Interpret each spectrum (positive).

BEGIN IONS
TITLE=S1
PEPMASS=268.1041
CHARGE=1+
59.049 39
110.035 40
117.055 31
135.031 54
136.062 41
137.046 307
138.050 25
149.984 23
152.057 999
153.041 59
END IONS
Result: Ion C10H14N5O4+, likely [M+H]+ of C10H13N5O4; structure open. Class: Purine nucleosides. Estimated probability 0.95. tR 227 s. CE 35.
Ranked candidates for C10H13N5O4 [M+H]+: 2'-Deoxyguanosine, N=c1nc(O)c2ncn(C3CC(O)C(CO)O3)c2[nH]1: 14%; none of these: 86%
Fragment ions: 135.031 C5H3N4O+; 136.062 C5H6N5+; 137.046 C5H5N4O+; 152.057 C5H6N5O+; 153.041 C5H5N4O2+

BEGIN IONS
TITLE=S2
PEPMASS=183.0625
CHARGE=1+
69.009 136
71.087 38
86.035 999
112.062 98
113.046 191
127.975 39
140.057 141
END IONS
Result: Ion C5H7N6O2+, likely [M+H]+ of C5H6N6O2; structure open. Estimated probability 0.95. tR 226 s. CE 35.
Fragment ions: 69.009 C2HN2O+

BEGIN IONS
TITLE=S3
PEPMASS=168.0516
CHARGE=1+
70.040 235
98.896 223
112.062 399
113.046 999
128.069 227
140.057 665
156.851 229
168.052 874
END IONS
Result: The ion is C5H6N5O2+. Estimated probability 0.91. tR 228 s. CE 35.

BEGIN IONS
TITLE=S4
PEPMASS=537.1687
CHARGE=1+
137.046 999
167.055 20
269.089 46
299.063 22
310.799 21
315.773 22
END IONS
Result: The ion is C20H25N8O10+. Class: Purine nucleosides. Estimated probability 0.98. tR 226 s. CE 35.
Ranked candidates for C10H12N4O5 [2M+H]+: Inosine, O=c1nc[nH]c2c1ncn2C1OC(CO)C(O)C1O: 30%; Allopurinol riboside, OCC1OC(n2ncc3c(O)ncnc32)C(O)C1O: 5%; none of these: 65%
Fragment ions: 137.046 C5H5N4O+; 269.089 C10H13N4O5+

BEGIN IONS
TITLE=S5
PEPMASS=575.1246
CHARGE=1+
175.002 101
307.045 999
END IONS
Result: The ion is C20H24KN8O10+. This ion alone may not settle the call. Estimated probability 0.90. tR 224 s. CE 35.

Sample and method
Sample origin: Vibrio cholerae
Acquired on: Thermo Fusion Orbitrap
Material: bacterial cells
Method: hilic pos
Strain: N16961 background
Sample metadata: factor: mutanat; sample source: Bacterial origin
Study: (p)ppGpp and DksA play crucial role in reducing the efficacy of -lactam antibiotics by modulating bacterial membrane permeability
